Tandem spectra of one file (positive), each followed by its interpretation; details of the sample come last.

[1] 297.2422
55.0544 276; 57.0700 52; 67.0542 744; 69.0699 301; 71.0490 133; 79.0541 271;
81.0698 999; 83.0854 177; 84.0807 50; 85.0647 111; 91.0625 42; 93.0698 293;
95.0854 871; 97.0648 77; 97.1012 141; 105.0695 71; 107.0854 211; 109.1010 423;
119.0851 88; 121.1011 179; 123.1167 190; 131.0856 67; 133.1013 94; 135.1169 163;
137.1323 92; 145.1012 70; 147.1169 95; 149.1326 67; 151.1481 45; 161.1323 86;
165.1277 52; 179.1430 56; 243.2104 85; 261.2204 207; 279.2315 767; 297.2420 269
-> Peaks explained: 95.0854 C7H11+, 81.0698 C6H9+. Composition C18H33O3+; not identified further. Confidence 1.00. It comes off at 7.0 min.

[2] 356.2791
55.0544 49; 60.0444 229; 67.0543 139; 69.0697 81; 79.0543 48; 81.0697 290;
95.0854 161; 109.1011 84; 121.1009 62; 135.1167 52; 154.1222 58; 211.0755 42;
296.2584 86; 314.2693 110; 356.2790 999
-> Fragment formulas: 95.0854 C7H11+, 81.0697 C6H9+, 67.0543 C5H7+, 60.0444 C2H6NO+. Composition C20H38NO4+; not identified further. Confidence 1.00. It comes off at 7.1 min.

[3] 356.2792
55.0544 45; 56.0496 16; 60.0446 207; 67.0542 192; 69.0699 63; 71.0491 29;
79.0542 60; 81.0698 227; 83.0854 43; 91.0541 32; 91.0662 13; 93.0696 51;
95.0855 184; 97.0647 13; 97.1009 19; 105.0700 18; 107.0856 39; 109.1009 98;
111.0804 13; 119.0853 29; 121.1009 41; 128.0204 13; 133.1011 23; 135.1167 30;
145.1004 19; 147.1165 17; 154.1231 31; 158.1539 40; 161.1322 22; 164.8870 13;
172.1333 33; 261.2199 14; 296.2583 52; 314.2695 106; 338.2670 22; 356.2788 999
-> Composition C20H38NO4+; not identified further. Confidence 1.00. It comes off at 6.9 min.

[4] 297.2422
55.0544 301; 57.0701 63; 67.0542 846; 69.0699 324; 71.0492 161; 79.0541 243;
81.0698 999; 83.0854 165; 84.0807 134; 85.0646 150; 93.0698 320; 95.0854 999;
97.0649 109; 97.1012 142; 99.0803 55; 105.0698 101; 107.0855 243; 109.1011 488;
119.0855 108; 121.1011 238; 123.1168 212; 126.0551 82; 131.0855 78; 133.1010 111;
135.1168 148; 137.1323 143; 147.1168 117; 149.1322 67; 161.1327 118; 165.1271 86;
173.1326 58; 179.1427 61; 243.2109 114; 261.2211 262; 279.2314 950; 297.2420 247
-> C18H32O3, seen as [M+H]+: FA 18:2;O. Compound class: fatty acid. It comes off at 7.1 min.

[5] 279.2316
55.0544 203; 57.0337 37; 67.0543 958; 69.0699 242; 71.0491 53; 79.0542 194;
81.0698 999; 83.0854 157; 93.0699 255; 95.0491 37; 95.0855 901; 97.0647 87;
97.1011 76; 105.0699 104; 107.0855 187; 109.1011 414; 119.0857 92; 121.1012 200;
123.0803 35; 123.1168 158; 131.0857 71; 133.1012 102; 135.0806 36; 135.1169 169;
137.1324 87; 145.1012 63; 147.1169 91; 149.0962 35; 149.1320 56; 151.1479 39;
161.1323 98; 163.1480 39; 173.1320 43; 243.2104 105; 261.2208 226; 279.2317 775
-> Composition C18H31O2+; not identified further. Likely class: Fatty Acyls. Confidence 1.00. It comes off at 7.0 min.

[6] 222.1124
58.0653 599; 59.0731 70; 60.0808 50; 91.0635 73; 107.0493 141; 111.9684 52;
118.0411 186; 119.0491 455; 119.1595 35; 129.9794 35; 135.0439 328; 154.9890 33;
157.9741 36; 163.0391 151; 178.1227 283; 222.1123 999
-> Assigned ions: 119.0491 C8H7O+, 58.0653 C3H8N+. Composition C12H16NO3+; not identified further. Confidence 1.00. It comes off at 7.0 min.

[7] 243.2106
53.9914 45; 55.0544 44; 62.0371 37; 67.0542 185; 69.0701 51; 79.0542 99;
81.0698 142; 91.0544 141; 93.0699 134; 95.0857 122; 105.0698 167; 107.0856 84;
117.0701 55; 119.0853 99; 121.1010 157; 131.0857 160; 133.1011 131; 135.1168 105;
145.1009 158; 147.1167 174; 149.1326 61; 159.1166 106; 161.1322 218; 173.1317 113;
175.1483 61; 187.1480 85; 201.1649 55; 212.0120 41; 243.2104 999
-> Fragment formulas: 161.1322 C12H17+, 147.1167 C11H15+, 67.0542 C5H7+. Composition C18H27+; not identified further. Confidence 1.00. It comes off at 7.0 min.

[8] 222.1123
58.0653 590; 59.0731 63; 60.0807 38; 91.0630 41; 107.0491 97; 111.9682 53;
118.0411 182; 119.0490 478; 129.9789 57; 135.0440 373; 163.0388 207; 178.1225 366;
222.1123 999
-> Composition C12H16NO3+; not identified further. Confidence 1.00. It comes off at 7.0 min.

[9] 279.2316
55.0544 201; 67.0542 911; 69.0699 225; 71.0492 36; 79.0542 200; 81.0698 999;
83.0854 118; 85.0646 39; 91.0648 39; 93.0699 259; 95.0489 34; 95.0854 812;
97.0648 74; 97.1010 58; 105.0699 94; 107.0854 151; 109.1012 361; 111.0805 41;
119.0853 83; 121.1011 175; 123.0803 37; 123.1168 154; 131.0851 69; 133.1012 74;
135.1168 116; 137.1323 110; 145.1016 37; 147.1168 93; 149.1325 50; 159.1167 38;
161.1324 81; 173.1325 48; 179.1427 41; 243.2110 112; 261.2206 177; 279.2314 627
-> Composition C18H31O2+; not identified further. Likely class: Fatty Acyls. Confidence 1.00. It comes off at 7.0 min.

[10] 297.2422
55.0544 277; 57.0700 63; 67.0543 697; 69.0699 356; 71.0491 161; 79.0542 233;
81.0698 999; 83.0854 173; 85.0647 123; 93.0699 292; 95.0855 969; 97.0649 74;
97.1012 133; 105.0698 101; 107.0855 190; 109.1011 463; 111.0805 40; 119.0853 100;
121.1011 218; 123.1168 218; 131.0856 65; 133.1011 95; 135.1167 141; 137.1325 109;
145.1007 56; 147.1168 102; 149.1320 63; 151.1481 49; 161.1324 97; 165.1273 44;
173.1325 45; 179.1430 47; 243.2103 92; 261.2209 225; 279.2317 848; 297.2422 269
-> Composition C18H33O3+; not identified further. Confidence 1.00. It comes off at 7.0 min.

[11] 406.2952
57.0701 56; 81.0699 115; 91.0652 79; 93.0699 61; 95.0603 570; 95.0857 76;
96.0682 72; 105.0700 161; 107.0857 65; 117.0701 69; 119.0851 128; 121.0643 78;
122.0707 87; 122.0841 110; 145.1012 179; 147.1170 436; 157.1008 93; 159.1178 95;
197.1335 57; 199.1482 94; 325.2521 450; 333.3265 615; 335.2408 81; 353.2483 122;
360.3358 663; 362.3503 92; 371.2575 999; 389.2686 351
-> Ion C24H40NO4+, likely [M+NH4]+ of C24H36O4; structure open. Likely class: Steroids and steroid derivatives. Confidence 0.96. It comes off at 6.9 min.
Possible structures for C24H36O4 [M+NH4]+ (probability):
- 3,12-Diketocholanic acid, CC(CCC(=O)O)C1CCC2C3CCC4CC(=O)CCC4(C)C3CC(=O)C12C (0.44)
- 3,7-Diketocholanic acid, CC(CCC(=O)O)C1CCC2C3C(=O)CC4CC(=O)CCC4(C)C3CCC12C (0.08)
- CC(CCCO)C1CCC2C3C(=O)CC4CC(=O)CCC4(C)C3CC(=O)C12C (0.05)
- CC(CCC(=O)O)C1CCC2C3CCC4CCCC(=O)C4(C)C3CC(=O)C12C (0.03)
- none of these (0.40)

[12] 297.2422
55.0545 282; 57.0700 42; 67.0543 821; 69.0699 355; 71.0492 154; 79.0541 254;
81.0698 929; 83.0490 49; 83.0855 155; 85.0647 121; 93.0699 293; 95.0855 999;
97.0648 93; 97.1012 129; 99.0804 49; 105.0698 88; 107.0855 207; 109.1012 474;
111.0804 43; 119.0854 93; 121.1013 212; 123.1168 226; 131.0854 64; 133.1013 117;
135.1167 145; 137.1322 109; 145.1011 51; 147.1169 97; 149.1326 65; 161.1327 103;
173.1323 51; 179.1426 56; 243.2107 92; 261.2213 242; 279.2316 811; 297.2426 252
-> Composition C18H33O3+; not identified further. Confidence 1.00. It comes off at 6.9 min.

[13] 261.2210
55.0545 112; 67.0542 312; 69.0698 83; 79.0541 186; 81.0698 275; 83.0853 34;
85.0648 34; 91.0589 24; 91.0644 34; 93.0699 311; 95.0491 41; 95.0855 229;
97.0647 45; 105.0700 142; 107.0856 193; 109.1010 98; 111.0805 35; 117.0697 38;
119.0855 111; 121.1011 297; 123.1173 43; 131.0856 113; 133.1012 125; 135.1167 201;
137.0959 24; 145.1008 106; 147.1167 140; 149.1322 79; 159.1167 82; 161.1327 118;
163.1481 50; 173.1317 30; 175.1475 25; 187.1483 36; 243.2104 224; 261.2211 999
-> Peaks explained: 93.0699 C7H9+, 67.0542 C5H7+. Composition C18H29O+; not identified further. Confidence 1.00. It comes off at 7.0 min.

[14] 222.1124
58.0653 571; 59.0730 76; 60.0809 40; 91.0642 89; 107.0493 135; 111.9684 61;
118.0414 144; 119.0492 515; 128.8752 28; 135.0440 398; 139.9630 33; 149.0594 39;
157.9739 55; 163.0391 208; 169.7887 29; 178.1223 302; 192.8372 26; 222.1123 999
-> Main product ions: 178.1223 C11H16NO+, 135.0440 C8H7O2+, 119.0492 C8H7O+, 58.0653 C3H8N+. Composition C12H16NO3+; not identified further. Confidence 1.00. It comes off at 6.9 min.

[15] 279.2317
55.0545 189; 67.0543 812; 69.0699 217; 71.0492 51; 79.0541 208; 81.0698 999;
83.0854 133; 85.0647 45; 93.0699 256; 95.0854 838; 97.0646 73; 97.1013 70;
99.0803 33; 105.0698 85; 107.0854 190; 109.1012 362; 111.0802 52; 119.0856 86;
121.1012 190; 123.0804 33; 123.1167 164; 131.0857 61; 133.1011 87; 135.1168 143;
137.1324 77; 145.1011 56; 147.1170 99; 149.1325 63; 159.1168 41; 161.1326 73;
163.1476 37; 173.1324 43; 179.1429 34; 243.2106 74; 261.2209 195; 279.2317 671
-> Main product ions: 109.1012 C8H13+, 95.0854 C7H11+, 93.0699 C7H9+, 81.0698 C6H9+, 69.0699 C5H9+, 67.0543 C5H7+. Composition C18H31O2+; not identified further. Likely class: Fatty Acyls. Confidence 1.00. It comes off at 6.9 min.

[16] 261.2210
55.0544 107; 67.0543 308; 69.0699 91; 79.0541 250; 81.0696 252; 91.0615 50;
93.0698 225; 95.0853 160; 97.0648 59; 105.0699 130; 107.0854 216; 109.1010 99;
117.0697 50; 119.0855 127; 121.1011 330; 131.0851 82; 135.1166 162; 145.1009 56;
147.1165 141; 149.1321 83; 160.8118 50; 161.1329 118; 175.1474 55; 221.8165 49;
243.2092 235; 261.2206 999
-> Fragments: 121.1011 C9H13+, 81.0696 C6H9+, 79.0541 C6H7+, 67.0543 C5H7+. Composition C18H29O+; not identified further. Confidence 1.00. It comes off at 7.1 min.

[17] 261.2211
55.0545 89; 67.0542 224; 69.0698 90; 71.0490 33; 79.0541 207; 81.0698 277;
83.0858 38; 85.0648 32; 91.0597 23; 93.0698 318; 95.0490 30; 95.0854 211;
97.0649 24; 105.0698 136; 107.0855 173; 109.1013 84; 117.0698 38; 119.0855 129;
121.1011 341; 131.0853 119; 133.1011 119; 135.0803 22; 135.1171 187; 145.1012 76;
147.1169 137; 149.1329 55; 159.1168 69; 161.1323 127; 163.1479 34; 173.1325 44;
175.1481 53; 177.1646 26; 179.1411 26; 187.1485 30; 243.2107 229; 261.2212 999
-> Composition C18H29O+; not identified further. Confidence 1.00. It comes off at 6.9 min.

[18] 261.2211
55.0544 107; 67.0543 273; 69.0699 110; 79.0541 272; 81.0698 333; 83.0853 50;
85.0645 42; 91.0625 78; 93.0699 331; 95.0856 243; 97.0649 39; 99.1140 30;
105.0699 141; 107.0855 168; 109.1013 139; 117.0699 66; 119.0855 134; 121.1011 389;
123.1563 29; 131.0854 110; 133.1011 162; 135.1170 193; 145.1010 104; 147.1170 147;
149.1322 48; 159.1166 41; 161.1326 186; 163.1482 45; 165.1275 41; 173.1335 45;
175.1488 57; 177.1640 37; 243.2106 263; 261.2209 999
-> Composition C18H29O+; not identified further. Confidence 1.00. It comes off at 6.9 min.

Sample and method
Source: Mus musculus
Acquired on: Q Exactive
Material: feces
Genotype: heterozygous Baat knockout
Extract: 70% methanol
Title: BAAT knockout mouse metabolome
Keywords: Mouse, bile acid, BAAT
